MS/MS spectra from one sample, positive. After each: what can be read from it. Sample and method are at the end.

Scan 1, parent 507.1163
+++ above 30% of base peak: m/z 303.0511 [C15H11O7+]
++ 10-30%: m/z 304.0540, 187.0609 [C8H11O5+]
+ below 10%: m/z 109.0284 [C6H5O2+], 127.0394 [C6H7O3+], 81.0336 [C5H5O+], 145.0499 [C6H9O4+], 85.0289 [C4H5O2+], 305.0568, 97.0286 [C5H5O2+], 99.0450 [C5H7O2+], 137.0595, 188.0637, 175.0764
Annotation?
Putatively Quercetin-3-O-glucosyl-6''-acetate (C23H22O13, [M+H]+): CC(=O)OCC1OC(Oc2c(-c3ccc(O)c(O)c3)oc3cc(O)cc(O)c3c2=O)C(O)C(O)C1O Isomers are not excluded. (Phenylpropanoids and polyketides / Flavonoids). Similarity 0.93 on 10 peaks. RT 293 s.

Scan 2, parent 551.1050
+++ above 30% of base peak: m/z 303.0513 [C15H11O7+]
++ 10-30%: m/z 304.0544, 127.0395 [C6H7O3+]
+ below 10%: m/z 159.0296 [C6H7O5+], 109.0286 [C6H5O2+], 145.0503 [C6H9O4+], 85.0288 [C4H5O2+], 305.0561, 231.0503, 105.0186, 97.0288, 99.0445, 81.0341, 87.0082, 147.0293, 129.0193, 128.0435
Best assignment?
C24H23O15+; most likely C24H22O15 as [M+H]+. No structure assigned. Class: Flavonoids. (p = 0.97). RT 273 s.

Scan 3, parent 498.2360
+++ above 30% of base peak: m/z 163.0392 [C9H7O3+], 241.1080 [C12H17O5+], 263.0884, 419.1398
++ 10-30%: m/z 281.0930, 494.2431, 223.0954, 303.0608, 357.0743, 218.0606 [C15H8NO+]
+ below 10%: m/z 79.0204, 153.0227, 420.1480, 219.0640, 332.0776, 315.0701 [C13H15O9+], 171.0668, 181.0846, 197.1157, 164.0402, 494.1672, 403.0409, 178.0558, 259.0832, 180.9883, 378.9500, 110.0630, 417.1348, 123.0441 [C7H7O2+], 305.1458, 319.1622, 127.0609, 177.0637, 263.2449, 127.0856, 135.0847
Identity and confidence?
Ion formula C24H36NO10+; adduct and structure open. This ion alone may not settle the call. (p = 0.94). RT 315 s.

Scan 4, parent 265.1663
+++ above 30% of base peak: m/z 145.0503 [C6H9O4+], 85.0290 [C4H5O2+], 127.0387 [C6H7O3+]
++ 10-30%: m/z 97.0293 [C5H5O2+], 163.0610 [C6H11O5+], 245.1371, 227.1283, 91.0401 [C3H7O3+], 171.1037
+ below 10%: m/z 109.0284 [C6H5O2+], 125.0956 [C8H13O+], 189.1121 [C9H17O4+], 200.0703, 146.0535, 99.0434 [C5H7O2+], 191.0618, 69.0347, 115.0399 [C5H7O3+], 185.1206, 86.0323, 147.0441, 185.1319, 97.1038, 228.1336, 231.1388, 81.0337, 246.1440, 103.0401, 249.1460, 204.9652, 61.0281, 143.1077, 230.9980, 164.0636, 186.9532, 107.0856
Best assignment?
C12H25O6+; most likely C12H24O6 as [M+H]+. No structure assigned. (p = 0.98). RT 276 s.

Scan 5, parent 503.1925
+++ above 30% of base peak: m/z 263.0905
++ 10-30%: m/z 264.0934, 241.1077 [C12H17O5+]
+ below 10%: m/z 242.1110, 281.0992 [C12H18NaO6+], 181.0867 [C10H13O3+], 223.0970, 182.0898, 224.1016, 265.0966, 243.1126
Identity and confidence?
Ion formula C24H32NaO10+; adduct and structure open. (p = 0.97). RT 312 s.

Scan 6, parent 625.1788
+++ above 30% of base peak: m/z 317.0659 [C16H13O7+]
++ 10-30%: m/z 622.0294, 295.0589, 313.0702 [C17H13O6+], 318.0700, 269.0825 [C16H13O4+]
+ below 10%: m/z 99.0445 [C5H7O2+], 623.0459, 85.0300, 467.1019, 270.0920, 97.0287, 319.0732, 311.1515, 177.0525, 361.1398, 318.1346, 251.0698, 129.0590, 467.0838, 146.0522, 296.0566, 405.1172, 127.0379, 117.0540, 479.1241, 373.1546, 177.0419, 139.0376, 223.0545, 327.1216, 301.0346, 503.0479, 480.1036, 539.9982, 237.0849
What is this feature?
Ion formula C28H33O16+; adduct and structure open. Class: Flavonoids. (p = 1.00). RT 273 s.

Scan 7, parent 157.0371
+++ above 30% of base peak: m/z 79.0216 [C2H7OS+]
++ 10-30%: m/z 144.0263
+ below 10%: m/z 116.0048, 153.0326, 81.0179, 80.0233, 106.9956, 125.0087, 146.0072, 113.9656, 135.0201, 141.9556, 116.9779, 126.0156, 147.0331, 137.0039, 155.0192, 128.9496, 153.0967, 117.0072, 109.1006, 150.0459, 153.0611, 137.9879, 147.0057
Best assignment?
Ion formula C4H13O2S2+; adduct and structure open. (p = 0.97). RT 279 s.

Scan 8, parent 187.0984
+++ above 30% of base peak: m/z 169.0862 [C9H13O3+], 137.0605 [C8H9O2+], 109.0650 [C7H9O+], 155.0707 [C8H11O3+]
++ 10-30%: m/z 145.1048, 163.1149, 141.9580, 95.0495 [C6H7O+], 170.0894
+ below 10%: m/z 138.0625, 141.0921 [C8H13O2+], 159.9686, 81.0707 [C6H9+], 127.0746 [C7H11O2+], 127.0941, 156.0750, 113.9651, 187.0985 [C9H15O4+ (precursor)], 110.0686, 79.0219, 85.0649, 164.1174, 146.1070, 144.9932, 93.0727, 169.1204, 97.9705, 128.0928, 181.1305, 103.0575, 142.0947, 149.9637, 181.9520, 185.1182, 72.9366, 130.9683
Annotation?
C9H15O4+; most likely C9H14O4 as [M+H]+. No structure assigned. (p = 0.93). RT 303 s.

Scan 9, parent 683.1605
+++ above 30% of base peak: m/z 163.0395 [C9H7O3+], 683.1593 [C31H32NaO16+ (precursor)]
++ 10-30%: m/z 164.0430
+ below 10%: m/z 521.1245, 340.1524, 471.0844, 341.0647, 135.0466, 165.0452, 301.0877, 463.1252, 145.0276, 503.1195, 319.0833, 522.1122, 500.1279, 481.1346, 181.0530, 378.2398, 499.1375, 302.0926, 341.1540, 482.1403, 379.1055, 449.1032
Best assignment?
C31H32NaO16+; most likely C31H32O16 as [M+Na]+. No structure assigned. (p = 0.95). RT 309 s.
Structure candidates for C31H32O16 [M+Na]+, most likely first: CC(O)(CC(=O)O)CC(=O)OC1C(OC(=O)C=Cc2ccc(O)c(O)c2)CC(O)(C(=O)O)CC1OC(=O)C=Cc1ccc(O)c(O)c1, p=0.17; COC(=O)C1(O)CC(OC(=O)C=Cc2ccc(O)c(O)c2)C(OC(=O)C(C)(O)CC(=O)O)C(OC(=O)C=Cc2ccc(O)c(O)c2)C1, p=0.16; CC(O)(CC(=O)O)CC(=O)OC1CC(O)(C(=O)O)CC(OC(=O)C=Cc2ccc(O)c(O)c2)C1OC(=O)C=Cc1ccc(O)c(O)c1, p=0.07; other, p=0.60

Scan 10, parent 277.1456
+++ above 30% of base peak: m/z 277.1443 [C16H21O4+ (precursor)], 111.0437 [C6H7O2+], 219.1022 [C13H15O3+], 199.1129 [C14H15O+], 259.1335 [C16H19O3+], 217.1228 [C14H17O2+], 159.0811 [C11H11O+], 231.1382 [C15H19O2+], 201.0932, 107.0509, 173.0957 [C12H13O+]
++ 10-30%: m/z 161.0956 [C11H13O+], 157.1028, 213.1299, 241.1223 [C16H17O2+], 153.0536, 235.1335 [C14H19O3+], 183.0806 [C13H11O+], 203.0719, 123.0834, 155.0875, 149.0212, 119.0864 [C9H11+], 147.0814 [C10H11O+], 185.1332 [C14H17+], 137.0595 [C8H9O2+], 171.1207, 191.1060 [C12H15O2+], 200.1170, 143.0846, 165.0547 [C9H9O3+], 220.1066, 157.0663, 175.1102, 189.1292, 260.1388
Annotation?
Ion formula C16H21O4+; adduct and structure open. (p = 0.96). RT 297 s.

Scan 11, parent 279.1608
+++ above 30% of base peak: m/z 203.1080 [C13H15O2+], 243.1382 [C16H19O2+], 157.1022 [C12H13+], 261.1499 [C16H21O3+], 185.0956 [C13H13O+], 183.1178 [C14H15+], 201.1276 [C14H17O+], 215.1429 [C15H19O+], 139.1125 [C9H15O+], 233.1527, 149.0594 [C9H9O2+], 143.0871, 225.1267 [C16H17O+], 197.1327 [C15H17+]
++ 10-30%: m/z 81.0701 [C6H9+], 161.1326 [C12H17+], 131.0864 [C10H11+], 167.0862 [C13H11+], 145.1013 [C11H13+], 183.0822, 149.0242 [C8H5O3+], 121.1020 [C9H13+], 141.0738, 175.1110, 117.0699 [C9H9+], 244.1438, 155.0858, 119.0860 [C9H11+], 105.0689, 101.0235 [C4H5O3+], 158.1052, 149.0964 [C10H13O+], 219.1334, 111.0434 [C6H7O2+], 123.0440 [C7H7O2+], 159.1180 [C12H15+]
Identity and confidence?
C16H23O4+; most likely C16H22O4 as [M+H]+. No structure assigned. (p = 0.87). RT 293 s.
Structure candidates for C16H22O4 [M+H]+, most likely first: 7-oxobrefeldin A, CC1CCCC=CC2CC(=O)CC2C(O)C=CC(=O)O1, p=0.20; other, p=0.80

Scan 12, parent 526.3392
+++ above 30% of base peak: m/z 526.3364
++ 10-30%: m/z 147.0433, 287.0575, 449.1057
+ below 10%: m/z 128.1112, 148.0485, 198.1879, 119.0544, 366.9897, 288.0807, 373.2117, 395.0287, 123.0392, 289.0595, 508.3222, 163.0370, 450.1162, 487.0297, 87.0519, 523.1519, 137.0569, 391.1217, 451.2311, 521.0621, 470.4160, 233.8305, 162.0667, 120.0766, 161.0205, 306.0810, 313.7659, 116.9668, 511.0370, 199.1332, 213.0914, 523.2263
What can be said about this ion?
No confident match or formula. RT 305 s.

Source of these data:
Mass spectrometer: Maxis II HD Bruker q-TOF
Preparation in this study: Natural product library plate 15 injected at 5 or 10 uL; Bruker Maxis II HD q-TOF, data-dependent MS/MS with varied filtering windows.
Sample: method: filtering window 9 Da; material: NIH natural products library plate 15
Study: Filtering window from 0.5 to 10 Da - NIH natural products plate 15
Tags: Spectral libraries, Filtering windows, NIH
